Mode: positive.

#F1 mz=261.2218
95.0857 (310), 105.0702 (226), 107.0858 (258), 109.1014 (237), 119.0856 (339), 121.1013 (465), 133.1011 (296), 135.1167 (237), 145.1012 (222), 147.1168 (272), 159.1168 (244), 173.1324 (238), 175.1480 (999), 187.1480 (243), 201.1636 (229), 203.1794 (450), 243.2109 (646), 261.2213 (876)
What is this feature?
Ion formula C18H29O+; adduct and structure open. Retention 385 s.
Peak assignments: 95.0857 C7H11+ loss of C11H18O | 105.0702 C8H9+ loss of C10H20O | 107.0858 C8H11+ loss of C10H18O | 109.1014 C8H13+ loss of C10H16O | 119.0856 C9H11+ loss of C9H18O | 121.1013 C9H13+ loss of C9H16O | 133.1011 C10H13+ loss of C8H16O | 135.1167 C10H15+ loss of C8H14O | 145.1012 C11H13+ loss of C7H16O | 147.1168 C11H15+ loss of C7H14O | 159.1168 C12H15+ loss of C6H14O | 173.1324 C13H17+ loss of C5H12O | 175.1480 C13H19+ loss of C5H10O | 187.1480 C14H19+ loss of C4H10O | 201.1636 C15H21+ loss of C3H8O | 203.1794 C15H23+ loss of C3H6O | 243.2109 C18H27+ loss of H2O | 261.2213 C18H29O+ (precursor)

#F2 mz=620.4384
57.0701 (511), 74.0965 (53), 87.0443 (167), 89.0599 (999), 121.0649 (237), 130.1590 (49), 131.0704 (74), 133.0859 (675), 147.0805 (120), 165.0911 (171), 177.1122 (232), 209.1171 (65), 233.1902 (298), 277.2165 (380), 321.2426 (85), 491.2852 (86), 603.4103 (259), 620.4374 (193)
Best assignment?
Ion formula C32H62NO10+; adduct and structure open. Retention 386 s.
Peak assignments: 57.0701 C4H9+ | 87.0443 C4H7O2+ | 89.0599 C4H9O2+ | 121.0649 C8H9O+ | 131.0704 C6H11O3+ | 133.0859 C6H13O3+ | 147.0805 C10H11O+ | 165.0911 C10H13O2+ | 177.1122 C8H17O4+ | 209.1171 C12H17O3+ | 233.1902 C16H25O+ | 277.2165 C18H29O2+ | 321.2426 C20H33O3+ | 491.2852 C24H43O10+ loss of C8H19N | 603.4103 C32H59O10+ loss of NH3 | 620.4374 C32H62NO10+ (precursor)

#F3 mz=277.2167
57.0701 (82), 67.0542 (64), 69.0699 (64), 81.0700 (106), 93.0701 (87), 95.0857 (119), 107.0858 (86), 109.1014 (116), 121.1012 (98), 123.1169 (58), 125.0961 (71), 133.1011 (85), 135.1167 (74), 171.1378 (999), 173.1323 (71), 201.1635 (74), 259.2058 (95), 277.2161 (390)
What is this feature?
Ion formula C18H29O2+; adduct and structure open. Possibly formed in the source. Retention 383 s.
Peak assignments: 57.0701 C4H9+ | 67.0542 C5H7+ | 69.0699 C5H9+ | 81.0700 C6H9+ loss of C12H20O2 | 93.0701 C7H9+ loss of C11H20O2 | 95.0857 C7H11+ loss of C11H18O2 | 107.0858 C8H11+ loss of C10H18O2 | 109.1014 C8H13+ loss of C10H16O2 | 121.1012 C9H13+ loss of C9H16O2 | 123.1169 C9H15+ loss of C9H14O2 | 125.0961 C8H13O+ loss of C10H16O | 133.1011 C10H13+ loss of C8H16O2 | 135.1167 C10H15+ loss of C8H14O2 | 171.1378 C10H19O2+ loss of C8H10 | 173.1323 C13H17+ loss of C5H12O2 | 201.1635 C15H21+ loss of C3H8O2 | 259.2058 C18H27O+ loss of H2O | 277.2161 C18H29O2+ (precursor)

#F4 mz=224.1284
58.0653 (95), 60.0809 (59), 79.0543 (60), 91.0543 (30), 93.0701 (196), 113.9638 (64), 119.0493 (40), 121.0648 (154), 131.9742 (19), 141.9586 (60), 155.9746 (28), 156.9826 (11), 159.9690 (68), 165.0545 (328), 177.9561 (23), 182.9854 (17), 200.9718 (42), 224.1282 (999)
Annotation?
Ion formula C12H18NO3+; adduct and structure open. Retention 384 s.
Peak assignments: 58.0653 C3H8N+ loss of C9H10O3 | 60.0809 C3H10N+ loss of C9H8O3 | 79.0543 C6H7+ loss of C6H11NO3 | 91.0543 C7H7+ loss of C5H11NO3 | 93.0701 C7H9+ loss of C5H9NO3 | 119.0493 C8H7O+ loss of C4H11NO2 | 121.0648 C8H9O+ loss of C4H9NO2 | 165.0545 C9H9O3+ loss of C3H9N | 224.1282 C12H18NO3+ (precursor)

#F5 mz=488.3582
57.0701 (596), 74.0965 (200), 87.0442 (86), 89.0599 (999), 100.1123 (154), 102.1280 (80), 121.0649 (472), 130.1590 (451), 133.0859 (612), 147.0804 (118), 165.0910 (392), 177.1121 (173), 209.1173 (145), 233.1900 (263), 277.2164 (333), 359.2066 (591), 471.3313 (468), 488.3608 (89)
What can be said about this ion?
Ion formula C26H50NO7+; adduct and structure open. Likely class: Benzene and substituted derivatives. Retention 374 s.
Peak assignments: 57.0701 C4H9+ | 87.0442 C4H7O2+ | 121.0649 C8H9O+ | 147.0804 C10H11O+ | 165.0910 C10H13O2+ | 209.1173 C12H17O3+ | 233.1900 C16H25O+ | 359.2066 C18H31O7+ loss of C8H19N | 471.3313 C26H47O7+ loss of NH3 | 488.3608 C26H50NO7+ (precursor)

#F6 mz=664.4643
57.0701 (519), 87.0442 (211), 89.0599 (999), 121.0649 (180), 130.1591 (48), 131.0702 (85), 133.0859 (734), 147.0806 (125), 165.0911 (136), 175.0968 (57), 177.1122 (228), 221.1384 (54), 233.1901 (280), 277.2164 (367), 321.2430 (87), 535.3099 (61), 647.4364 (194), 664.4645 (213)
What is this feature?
Level 3: related to the [M+NH4]+ ion of Nonoxynol-9, CCCCCCCCCc1ccc(OCCOCCOCCOCCOCCOCCOCCOCCOCCO)cc1, with +CH2O (+30.0106 Da). Likely C34H62O11, observed as [M+NH4]+. Treat the relationship as a lead only. Retention 383 s.
Peak assignments: 57.0701 C4H9+ | 87.0442 C4H7O2+ | 89.0599 C4H9O2+ | 121.0649 C8H9O+ | 131.0702 C6H11O3+ | 133.0859 C6H13O3+ | 147.0806 C10H11O+ | 165.0911 C10H13O2+ | 175.0968 C8H15O4+ | 177.1122 C8H17O4+ | 221.1384 C10H21O5+ | 277.2164 C18H29O2+ | 321.2430 C20H33O3+ | 647.4364 C34H63O11+ loss of NH3 | 664.4645 C34H66NO11+ (precursor)

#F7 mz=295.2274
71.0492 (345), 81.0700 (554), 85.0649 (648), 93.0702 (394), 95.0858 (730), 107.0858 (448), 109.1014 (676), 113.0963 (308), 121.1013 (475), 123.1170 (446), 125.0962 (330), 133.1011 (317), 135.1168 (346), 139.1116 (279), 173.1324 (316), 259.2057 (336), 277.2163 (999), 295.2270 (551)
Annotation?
Ion formula C18H31O3+; adduct and structure open. Retention 378 s.
Peak assignments: 71.0492 C4H7O+ | 81.0700 C6H9+ | 85.0649 C5H9O+ | 93.0702 C7H9+ | 95.0858 C7H11+ | 107.0858 C8H11+ loss of C10H20O3 | 109.1014 C8H13+ loss of C10H18O3 | 113.0963 C7H13O+ loss of C11H18O2 | 121.1013 C9H13+ loss of C9H18O3 | 123.1170 C9H15+ loss of C9H16O3 | 125.0962 C8H13O+ loss of C10H18O2 | 133.1011 C10H13+ loss of C8H18O3 | 135.1168 C10H15+ loss of C8H16O3 | 139.1116 C9H15O+ loss of C9H16O2 | 259.2057 C18H27O+ loss of 2 H2O | 277.2163 C18H29O2+ loss of H2O | 295.2270 C18H31O3+ (precursor)

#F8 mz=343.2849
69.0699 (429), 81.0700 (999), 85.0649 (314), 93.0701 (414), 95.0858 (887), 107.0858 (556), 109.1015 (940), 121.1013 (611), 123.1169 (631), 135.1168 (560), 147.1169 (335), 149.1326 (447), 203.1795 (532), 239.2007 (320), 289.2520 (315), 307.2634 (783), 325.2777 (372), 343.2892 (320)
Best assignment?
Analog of FA 20:2; mass difference +34.0055, +H2O2. Likely C20H38O4, observed as [M+H]+. The link is tentative. Retention 385 s.
Peak assignments: 81.0700 C6H9+ | 85.0649 C5H9O+ | 93.0701 C7H9+ | 95.0858 C7H11+ | 107.0858 C8H11+ | 109.1015 C8H13+ | 121.1013 C9H13+ | 123.1169 C9H15+ | 135.1168 C10H15+ | 147.1169 C11H15+ loss of C9H24O4 | 149.1326 C11H17+ loss of C9H22O4 | 307.2634 C20H35O2+ loss of 2 H2O

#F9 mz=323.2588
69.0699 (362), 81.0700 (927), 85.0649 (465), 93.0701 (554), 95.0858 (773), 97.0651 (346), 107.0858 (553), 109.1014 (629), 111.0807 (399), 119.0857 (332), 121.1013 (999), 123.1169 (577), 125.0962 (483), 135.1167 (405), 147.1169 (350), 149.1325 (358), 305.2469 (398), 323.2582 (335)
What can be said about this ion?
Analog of FA 18:2;O; mass difference +26.0157, +C2H2. Formula C20H34O3, [M+H]+. Probably C2H2 more (two carbons and a double bond); the site is not known. Treat the relationship as a lead only. Retention 371 s.
Peak assignments: 69.0699 C5H9+ | 81.0700 C6H9+ | 85.0649 C5H9O+ | 93.0701 C7H9+ | 95.0858 C7H11+ | 97.0651 C6H9O+ | 107.0858 C8H11+ | 109.1014 C8H13+ | 111.0807 C7H11O+ | 119.0857 C9H11+ | 121.1013 C9H13+ | 123.1169 C9H15+ | 125.0962 C8H13O+ loss of C12H22O2 | 135.1167 C10H15+ loss of C10H20O3 | 147.1169 C11H15+ loss of C9H20O3 | 149.1325 C11H17+ loss of C9H18O3 | 305.2469 C20H33O2+ loss of H2O | 323.2582 C20H35O3+ (precursor)

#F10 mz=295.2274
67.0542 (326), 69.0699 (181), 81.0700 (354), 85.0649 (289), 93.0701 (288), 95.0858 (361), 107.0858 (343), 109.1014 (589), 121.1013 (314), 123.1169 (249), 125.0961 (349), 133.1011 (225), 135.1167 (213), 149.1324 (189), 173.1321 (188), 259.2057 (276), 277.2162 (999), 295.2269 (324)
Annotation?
Ion formula C18H31O3+; adduct and structure open. Retention 384 s.
Peak assignments: 67.0542 C5H7+ | 69.0699 C5H9+ | 81.0700 C6H9+ | 85.0649 C5H9O+ | 93.0701 C7H9+ | 95.0858 C7H11+ | 107.0858 C8H11+ loss of C10H20O3 | 109.1014 C8H13+ loss of C10H18O3 | 121.1013 C9H13+ loss of C9H18O3 | 123.1169 C9H15+ loss of C9H16O3 | 125.0961 C8H13O+ loss of C10H18O2 | 133.1011 C10H13+ loss of C8H18O3 | 135.1167 C10H15+ loss of C8H16O3 | 149.1324 C11H17+ loss of C7H14O3 | 259.2057 C18H27O+ loss of 2 H2O | 277.2162 C18H29O2+ loss of H2O | 295.2269 C18H31O3+ (precursor)

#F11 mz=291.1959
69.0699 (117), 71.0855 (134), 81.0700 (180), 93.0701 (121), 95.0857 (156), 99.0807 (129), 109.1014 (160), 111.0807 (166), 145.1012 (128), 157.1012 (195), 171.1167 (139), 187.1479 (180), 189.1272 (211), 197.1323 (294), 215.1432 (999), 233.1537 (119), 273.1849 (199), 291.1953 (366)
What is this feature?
Ion formula C18H27O3+; adduct and structure open. Retention 376 s.
Peak assignments: 69.0699 C5H9+ | 71.0855 C5H11+ | 81.0700 C6H9+ | 93.0701 C7H9+ loss of C11H18O3 | 95.0857 C7H11+ loss of C11H16O3 | 99.0807 C6H11O+ loss of C12H16O2 | 109.1014 C8H13+ loss of C10H14O3 | 111.0807 C7H11O+ loss of C11H16O2 | 145.1012 C11H13+ loss of C7H14O3 | 157.1012 C12H13+ loss of C6H14O3 | 171.1167 C13H15+ loss of C5H12O3 | 187.1479 C14H19+ loss of C4H8O3 | 189.1272 C13H17O+ loss of C5H10O2 | 197.1323 C15H17+ loss of C3H10O3 | 215.1432 C15H19O+ loss of C3H8O2 | 233.1537 C15H21O2+ loss of C3H6O | 273.1849 C18H25O2+ loss of H2O | 291.1953 C18H27O3+ (precursor)

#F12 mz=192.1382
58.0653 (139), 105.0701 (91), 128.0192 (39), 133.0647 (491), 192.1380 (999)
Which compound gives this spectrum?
Ion formula C12H18NO+; adduct and structure open. Retention 382 s.
Peak assignments: 58.0653 C3H8N+ loss of C9H10O | 105.0701 C8H9+ loss of C4H9NO | 133.0647 C9H9O+ loss of C3H9N | 192.1380 C12H18NO+ (precursor)
Ranked candidates for C12H18NO [M]+: 0.30 (4-acetylphenyl)methyl-trimethylazanium, CC(=O)c1ccc(C[N+](C)(C)C)cc1 | 0.70 other

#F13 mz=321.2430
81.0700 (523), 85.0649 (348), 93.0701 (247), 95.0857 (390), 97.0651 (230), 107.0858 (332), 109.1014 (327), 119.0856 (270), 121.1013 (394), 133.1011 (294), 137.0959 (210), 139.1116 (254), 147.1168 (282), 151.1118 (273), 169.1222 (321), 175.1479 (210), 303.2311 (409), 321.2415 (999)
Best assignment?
Ion formula C20H33O3+; adduct and structure open. Retention 377 s.
Peak assignments: 81.0700 C6H9+ | 85.0649 C5H9O+ | 93.0701 C7H9+ | 95.0857 C7H11+ | 97.0651 C6H9O+ | 107.0858 C8H11+ | 109.1014 C8H13+ | 119.0856 C9H11+ | 121.1013 C9H13+ | 133.1011 C10H13+ loss of C10H20O3 | 137.0959 C9H13O+ loss of C11H20O2 | 139.1116 C9H15O+ loss of C11H18O2 | 147.1168 C11H15+ loss of C9H18O3 | 151.1118 C10H15O+ loss of C10H18O2 | 169.1222 C10H17O2+ loss of C10H16O | 175.1479 C13H19+ loss of C7H14O3 | 303.2311 C20H31O2+ loss of H2O | 321.2415 C20H33O3+ (precursor)

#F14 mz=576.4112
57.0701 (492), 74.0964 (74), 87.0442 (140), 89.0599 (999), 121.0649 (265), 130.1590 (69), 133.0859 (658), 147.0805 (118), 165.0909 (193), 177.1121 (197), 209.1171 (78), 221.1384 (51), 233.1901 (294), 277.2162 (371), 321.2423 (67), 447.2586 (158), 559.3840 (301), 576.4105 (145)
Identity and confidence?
Ion formula C30H58NO9+; adduct and structure open. Retention 382 s.
Peak assignments: 57.0701 C4H9+ | 87.0442 C4H7O2+ | 89.0599 C4H9O2+ | 121.0649 C8H9O+ | 133.0859 C6H13O3+ | 147.0805 C10H11O+ | 165.0909 C10H13O2+ | 177.1121 C8H17O4+ | 209.1171 C12H17O3+ | 221.1384 C10H21O5+ | 233.1901 C16H25O+ | 277.2162 C18H29O2+ | 447.2586 C22H39O9+ loss of C8H19N | 559.3840 C30H55O9+ loss of NH3 | 576.4105 C30H58NO9+ (precursor)

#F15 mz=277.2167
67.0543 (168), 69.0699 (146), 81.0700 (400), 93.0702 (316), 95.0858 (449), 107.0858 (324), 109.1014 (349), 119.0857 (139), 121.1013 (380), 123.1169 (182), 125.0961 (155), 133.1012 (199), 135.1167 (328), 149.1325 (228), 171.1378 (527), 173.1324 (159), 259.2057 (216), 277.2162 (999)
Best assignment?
Ion formula C18H29O2+; adduct and structure open. Possibly formed in the source. Retention 377 s.
Peak assignments: 67.0543 C5H7+ | 69.0699 C5H9+ | 81.0700 C6H9+ loss of C12H20O2 | 93.0702 C7H9+ loss of C11H20O2 | 95.0858 C7H11+ loss of C11H18O2 | 107.0858 C8H11+ loss of C10H18O2 | 109.1014 C8H13+ loss of C10H16O2 | 119.0857 C9H11+ loss of C9H18O2 | 121.1013 C9H13+ loss of C9H16O2 | 123.1169 C9H15+ loss of C9H14O2 | 125.0961 C8H13O+ loss of C10H16O | 133.1012 C10H13+ loss of C8H16O2 | 135.1167 C10H15+ loss of C8H14O2 | 149.1325 C11H17+ loss of C7H12O2 | 171.1378 C10H19O2+ loss of C8H10 | 173.1324 C13H17+ loss of C5H12O2 | 259.2057 C18H27O+ loss of H2O | 277.2162 C18H29O2+ (precursor)

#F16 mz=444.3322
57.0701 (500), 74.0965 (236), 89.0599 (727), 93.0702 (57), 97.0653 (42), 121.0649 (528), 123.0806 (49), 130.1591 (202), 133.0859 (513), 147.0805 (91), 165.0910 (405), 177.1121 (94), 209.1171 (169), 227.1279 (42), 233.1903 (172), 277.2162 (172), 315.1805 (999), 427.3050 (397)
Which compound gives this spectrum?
Ion formula C24H46NO6+; adduct and structure open. Likely class: Benzene and substituted derivatives. Retention 384 s.
Peak assignments: 57.0701 C4H9+ | 93.0702 C7H9+ | 97.0653 C6H9O+ | 121.0649 C8H9O+ | 123.0806 C8H11O+ | 147.0805 C10H11O+ | 165.0910 C10H13O2+ | 209.1171 C12H17O3+ | 227.1279 C12H19O4+ | 233.1903 C16H25O+ | 315.1805 C16H27O6+ loss of C8H19N | 427.3050 C24H43O6+ loss of NH3

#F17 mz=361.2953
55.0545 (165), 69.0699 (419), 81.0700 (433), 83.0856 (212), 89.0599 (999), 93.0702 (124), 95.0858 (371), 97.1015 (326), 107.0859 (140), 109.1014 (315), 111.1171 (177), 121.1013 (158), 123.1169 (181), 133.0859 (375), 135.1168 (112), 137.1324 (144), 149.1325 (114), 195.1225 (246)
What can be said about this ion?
Ion formula C20H41O5+; adduct and structure open. Likely class: Prenol lipids. Retention 376 s.
Peak assignments: 55.0545 C4H7+ | 69.0699 C5H9+ | 81.0700 C6H9+ | 83.0856 C6H11+ | 93.0702 C7H9+ | 95.0858 C7H11+ | 97.1015 C7H13+ | 107.0859 C8H11+ | 109.1014 C8H13+ | 111.1171 C8H15+ | 121.1013 C9H13+ | 123.1169 C9H15+ | 135.1168 C10H15+ | 137.1324 C10H17+ | 149.1325 C11H17+ | 195.1225 C8H19O5+ loss of C12H22

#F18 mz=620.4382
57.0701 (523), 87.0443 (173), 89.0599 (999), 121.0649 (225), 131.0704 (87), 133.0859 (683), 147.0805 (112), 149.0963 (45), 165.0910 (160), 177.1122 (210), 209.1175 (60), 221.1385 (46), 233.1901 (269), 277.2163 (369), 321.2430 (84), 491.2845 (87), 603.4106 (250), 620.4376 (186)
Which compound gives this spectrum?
Level 3: related to the [M+NH4]+ ion of Nonoxynol-9, CCCCCCCCCc1ccc(OCCOCCOCCOCCOCCOCCOCCOCCOCCO)cc1, with -CH2 (-14.0157 Da). Formula C32H58O10, [M+NH4]+. Reads as one CH2 fewer (demethylated form or lower homolog). Treat the relationship as a lead only. Retention 373 s.
Peak assignments: 57.0701 C4H9+ | 87.0443 C4H7O2+ | 89.0599 C4H9O2+ | 121.0649 C8H9O+ | 131.0704 C6H11O3+ | 133.0859 C6H13O3+ | 147.0805 C10H11O+ | 149.0963 C10H13O+ | 165.0910 C10H13O2+ | 177.1122 C8H17O4+ | 209.1175 C12H17O3+ | 221.1385 C10H21O5+ | 233.1901 C16H25O+ | 277.2163 C18H29O2+ | 321.2430 C20H33O3+ | 491.2845 C24H43O10+ loss of C8H19N | 603.4106 C32H59O10+ loss of NH3 | 620.4376 C32H62NO10+ (precursor)

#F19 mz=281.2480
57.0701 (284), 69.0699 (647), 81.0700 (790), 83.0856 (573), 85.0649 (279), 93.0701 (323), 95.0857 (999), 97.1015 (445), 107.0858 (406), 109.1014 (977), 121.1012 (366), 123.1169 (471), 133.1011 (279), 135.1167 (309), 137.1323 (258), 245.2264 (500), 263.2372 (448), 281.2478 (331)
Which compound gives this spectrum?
Ion formula C18H33O2+; adduct and structure open. Likely class: Fatty Acyls. Retention 381 s.
Peak assignments: 57.0701 C4H9+ | 69.0699 C5H9+ | 81.0700 C6H9+ | 83.0856 C6H11+ loss of C12H22O2 | 85.0649 C5H9O+ loss of C13H24O | 93.0701 C7H9+ loss of C11H24O2 | 95.0857 C7H11+ loss of C11H22O2 | 97.1015 C7H13+ loss of C11H20O2 | 107.0858 C8H11+ loss of C10H22O2 | 109.1014 C8H13+ loss of C10H20O2 | 121.1012 C9H13+ loss of C9H20O2 | 123.1169 C9H15+ loss of C9H18O2 | 133.1011 C10H13+ loss of C8H20O2 | 135.1167 C10H15+ loss of C8H18O2 | 137.1323 C10H17+ loss of C8H16O2 | 245.2264 C18H29+ loss of 2 H2O | 263.2372 C18H31O+ loss of H2O | 281.2478 C18H33O2+ (precursor)

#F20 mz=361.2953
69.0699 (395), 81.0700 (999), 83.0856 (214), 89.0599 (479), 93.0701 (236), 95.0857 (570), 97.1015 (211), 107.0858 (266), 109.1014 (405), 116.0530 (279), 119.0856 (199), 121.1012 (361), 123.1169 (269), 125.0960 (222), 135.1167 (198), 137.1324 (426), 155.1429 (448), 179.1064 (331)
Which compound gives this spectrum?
C20H41O5+; most likely C20H40O5 as [M+H]+. No structure assigned. Likely class: Prenol lipids. Retention 382 s.
Peak assignments: 69.0699 C5H9+ | 81.0700 C6H9+ | 83.0856 C6H11+ | 93.0701 C7H9+ | 95.0857 C7H11+ | 97.1015 C7H13+ | 107.0858 C8H11+ | 109.1014 C8H13+ | 119.0856 C9H11+ | 121.1012 C9H13+ | 123.1169 C9H15+ | 125.0960 C8H13O+ | 135.1167 C10H15+ | 137.1324 C10H17+ | 155.1429 C10H19O+ | 179.1064 C11H15O2+ loss of C9H26O3

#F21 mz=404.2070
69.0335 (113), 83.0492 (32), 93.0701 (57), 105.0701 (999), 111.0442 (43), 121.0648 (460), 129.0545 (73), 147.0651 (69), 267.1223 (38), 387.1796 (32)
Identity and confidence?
C22H30NO6+; most likely C22H26O6 as [M+NH4]+. No structure assigned. Retention 373 s.
Peak assignments: 69.0335 C4H5O+ | 93.0701 C7H9+ | 105.0701 C8H9+ | 111.0442 C6H7O2+ | 121.0648 C8H9O+ | 129.0545 C6H9O3+ | 147.0651 C6H11O4+
Ranked candidates for C22H26O6 [M+NH4]+: 0.47 Cc1ccc(C2OC3COC(c4ccc(C)cc4)OC3C(C(O)CO)O2)cc1 | 0.09 Cc1ccc(C2OCC(C(O)C(O)C3COC(c4ccc(C)cc4)O3)O2)cc1 | 0.04 Cc1ccccc1C1OC2COC(c3ccccc3C)OC2C(C(O)CO)O1 | 0.03 Cc1ccc(C2OCC(C3OC(c4ccc(C)cc4)OC3C(O)CO)O2)cc1 | 0.37 other

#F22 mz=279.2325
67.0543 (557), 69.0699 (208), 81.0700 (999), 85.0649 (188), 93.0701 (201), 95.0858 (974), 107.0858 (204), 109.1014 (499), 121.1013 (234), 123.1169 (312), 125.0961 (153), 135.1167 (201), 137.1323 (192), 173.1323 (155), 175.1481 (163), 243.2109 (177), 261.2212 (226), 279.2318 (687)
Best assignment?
Ion formula C18H31O2+; adduct and structure open. Likely class: Fatty Acyls. Retention 371 s.
Peak assignments: 67.0543 C5H7+ | 69.0699 C5H9+ | 81.0700 C6H9+ loss of C12H22O2 | 85.0649 C5H9O+ loss of C13H22O | 93.0701 C7H9+ loss of C11H22O2 | 95.0858 C7H11+ loss of C11H20O2 | 107.0858 C8H11+ loss of C10H20O2 | 109.1014 C8H13+ loss of C10H18O2 | 121.1013 C9H13+ loss of C9H18O2 | 123.1169 C9H15+ loss of C9H16O2 | 125.0961 C8H13O+ loss of C10H18O | 135.1167 C10H15+ loss of C8H16O2 | 137.1323 C10H17+ loss of C8H14O2 | 175.1481 C13H19+ loss of C5H12O2 | 243.2109 C18H27+ loss of 2 H2O | 261.2212 C18H29O+ loss of H2O | 279.2318 C18H31O2+ (precursor)

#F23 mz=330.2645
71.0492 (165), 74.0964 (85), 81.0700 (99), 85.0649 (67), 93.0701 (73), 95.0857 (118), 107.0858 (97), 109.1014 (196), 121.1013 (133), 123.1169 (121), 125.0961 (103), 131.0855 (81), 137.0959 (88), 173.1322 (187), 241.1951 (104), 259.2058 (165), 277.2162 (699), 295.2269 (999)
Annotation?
Ion formula C18H36NO4+; adduct and structure open. Retention 381 s.
Peak assignments: 71.0492 C4H7O+ | 81.0700 C6H9+ | 85.0649 C5H9O+ | 93.0701 C7H9+ | 95.0857 C7H11+ | 107.0858 C8H11+ | 109.1014 C8H13+ | 121.1013 C9H13+ | 123.1169 C9H15+ | 125.0961 C8H13O+ | 131.0855 C10H11+ loss of C8H25NO4 | 137.0959 C9H13O+ loss of C9H23NO3 | 173.1322 C13H17+ loss of C5H19NO4 | 241.1951 C18H25+ loss of H11NO4 | 259.2058 C18H27O+ loss of H9NO3 | 277.2162 C18H29O2+ loss of 2 H2O + NH3 | 295.2269 C18H31O3+ loss of H2O + NH3

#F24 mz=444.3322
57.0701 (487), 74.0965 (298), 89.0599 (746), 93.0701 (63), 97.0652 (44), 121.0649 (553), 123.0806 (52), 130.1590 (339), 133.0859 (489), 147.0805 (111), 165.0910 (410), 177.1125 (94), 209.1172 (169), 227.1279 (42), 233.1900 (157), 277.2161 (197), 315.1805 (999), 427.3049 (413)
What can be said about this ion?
Ion formula C24H46NO6+; adduct and structure open. Likely class: Benzene and substituted derivatives. Retention 379 s.
Peak assignments: 57.0701 C4H9+ | 93.0701 C7H9+ | 97.0652 C6H9O+ | 121.0649 C8H9O+ | 123.0806 C8H11O+ | 147.0805 C10H11O+ | 165.0910 C10H13O2+ | 209.1172 C12H17O3+ | 227.1279 C12H19O4+ | 233.1900 C16H25O+ | 315.1805 C16H27O6+ loss of C8H19N | 427.3049 C24H43O6+ loss of NH3

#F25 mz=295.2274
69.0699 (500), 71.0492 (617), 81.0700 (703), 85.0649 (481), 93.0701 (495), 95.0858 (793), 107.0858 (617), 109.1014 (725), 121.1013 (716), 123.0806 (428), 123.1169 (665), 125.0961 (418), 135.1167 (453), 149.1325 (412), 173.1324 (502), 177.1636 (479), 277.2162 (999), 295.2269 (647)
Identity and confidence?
Ion formula C18H31O3+; adduct and structure open. Retention 372 s.
Peak assignments: 69.0699 C5H9+ | 71.0492 C4H7O+ | 81.0700 C6H9+ | 85.0649 C5H9O+ | 93.0701 C7H9+ | 95.0858 C7H11+ | 107.0858 C8H11+ loss of C10H20O3 | 109.1014 C8H13+ loss of C10H18O3 | 121.1013 C9H13+ loss of C9H18O3 | 123.0806 C8H11O+ loss of C10H20O2 | 123.1169 C9H15+ loss of C9H16O3 | 125.0961 C8H13O+ loss of C10H18O2 | 135.1167 C10H15+ loss of C8H16O3 | 149.1325 C11H17+ loss of C7H14O3 | 177.1636 C13H21+ loss of C5H10O3 | 277.2162 C18H29O2+ loss of H2O | 295.2269 C18H31O3+ (precursor)

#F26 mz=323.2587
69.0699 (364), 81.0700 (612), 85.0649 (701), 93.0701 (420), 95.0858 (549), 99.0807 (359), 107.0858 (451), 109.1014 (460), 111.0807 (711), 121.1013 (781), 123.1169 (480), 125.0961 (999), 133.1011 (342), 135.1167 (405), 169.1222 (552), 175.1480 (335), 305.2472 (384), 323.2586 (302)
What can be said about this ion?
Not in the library, but it fragments like FA 18:2;O offset by +26.0157 = +C2H2. Likely C20H34O3, observed as [M+H]+. Treat the relationship as a lead only. Retention 383 s.
Peak assignments: 69.0699 C5H9+ | 81.0700 C6H9+ | 85.0649 C5H9O+ | 93.0701 C7H9+ | 95.0858 C7H11+ | 99.0807 C6H11O+ | 107.0858 C8H11+ | 109.1014 C8H13+ | 111.0807 C7H11O+ | 121.1013 C9H13+ | 123.1169 C9H15+ | 125.0961 C8H13O+ loss of C12H22O2 | 133.1011 C10H13+ loss of C10H22O3 | 135.1167 C10H15+ loss of C10H20O3 | 175.1480 C13H19+ loss of C7H16O3 | 305.2472 C20H33O2+ loss of H2O | 323.2586 C20H35O3+ (precursor)

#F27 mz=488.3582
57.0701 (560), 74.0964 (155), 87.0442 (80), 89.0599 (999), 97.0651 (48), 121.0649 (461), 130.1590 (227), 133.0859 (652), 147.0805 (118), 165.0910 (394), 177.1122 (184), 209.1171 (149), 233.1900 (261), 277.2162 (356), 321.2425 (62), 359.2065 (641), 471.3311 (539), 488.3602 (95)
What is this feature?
Ion formula C26H50NO7+; adduct and structure open. Likely class: Benzene and substituted derivatives. Retention 387 s.
Peak assignments: 57.0701 C4H9+ | 87.0442 C4H7O2+ | 97.0651 C6H9O+ | 121.0649 C8H9O+ | 147.0805 C10H11O+ | 165.0910 C10H13O2+ | 209.1171 C12H17O3+ | 233.1900 C16H25O+ | 359.2065 C18H31O7+ loss of C8H19N | 471.3311 C26H47O7+ loss of NH3 | 488.3602 C26H50NO7+ (precursor)

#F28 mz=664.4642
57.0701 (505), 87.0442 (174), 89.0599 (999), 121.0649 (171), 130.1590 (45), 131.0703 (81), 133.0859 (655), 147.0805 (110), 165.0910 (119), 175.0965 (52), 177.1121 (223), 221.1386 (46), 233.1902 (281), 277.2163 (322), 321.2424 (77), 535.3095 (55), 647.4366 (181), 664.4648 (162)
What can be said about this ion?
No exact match. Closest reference: Nonoxynol-9, CCCCCCCCCc1ccc(OCCOCCOCCOCCOCCOCCOCCOCCOCCO)cc1 ([M+NH4]+ 634.4525), shifted by +30.0106 (+CH2O). Formula C34H62O11, [M+NH4]+. The formula is firmer than the structure. Retention 377 s.
Peak assignments: 57.0701 C4H9+ | 87.0442 C4H7O2+ | 89.0599 C4H9O2+ | 121.0649 C8H9O+ | 131.0703 C6H11O3+ | 133.0859 C6H13O3+ | 147.0805 C10H11O+ | 165.0910 C10H13O2+ | 175.0965 C8H15O4+ | 177.1121 C8H17O4+ | 221.1386 C10H21O5+ | 277.2163 C18H29O2+ | 321.2424 C20H33O3+ | 647.4366 C34H63O11+ loss of NH3 | 664.4648 C34H66NO11+ (precursor)

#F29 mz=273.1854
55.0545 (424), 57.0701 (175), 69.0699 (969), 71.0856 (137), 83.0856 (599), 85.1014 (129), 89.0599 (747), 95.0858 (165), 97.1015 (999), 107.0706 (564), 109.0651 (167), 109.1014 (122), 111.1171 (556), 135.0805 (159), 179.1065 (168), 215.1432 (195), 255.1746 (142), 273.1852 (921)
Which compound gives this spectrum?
Ion formula C18H25O2+; adduct and structure open. Retention 371 s.
Peak assignments: 55.0545 C4H7+ | 57.0701 C4H9+ | 69.0699 C5H9+ | 71.0856 C5H11+ | 83.0856 C6H11+ loss of C12H14O2 | 85.1014 C6H13+ loss of C12H12O2 | 95.0858 C7H11+ loss of C11H14O2 | 97.1015 C7H13+ loss of C11H12O2 | 109.0651 C7H9O+ loss of C11H16O | 109.1014 C8H13+ loss of C10H12O2 | 111.1171 C8H15+ loss of C10H10O2 | 135.0805 C9H11O+ loss of C9H14O | 179.1065 C11H15O2+ loss of C7H10 | 215.1432 C15H19O+ loss of C3H6O | 255.1746 C18H23O+ loss of H2O | 273.1852 C18H25O2+ (precursor)

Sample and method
Source given for the study: Cyanobacteria
Instrument: Q Exactive
Preparation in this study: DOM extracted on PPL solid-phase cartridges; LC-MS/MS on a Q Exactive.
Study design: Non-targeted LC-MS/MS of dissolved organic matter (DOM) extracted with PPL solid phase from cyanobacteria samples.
Extract: PPL solid phase extraction
Material: dissolved organic matter PPL extract
Title: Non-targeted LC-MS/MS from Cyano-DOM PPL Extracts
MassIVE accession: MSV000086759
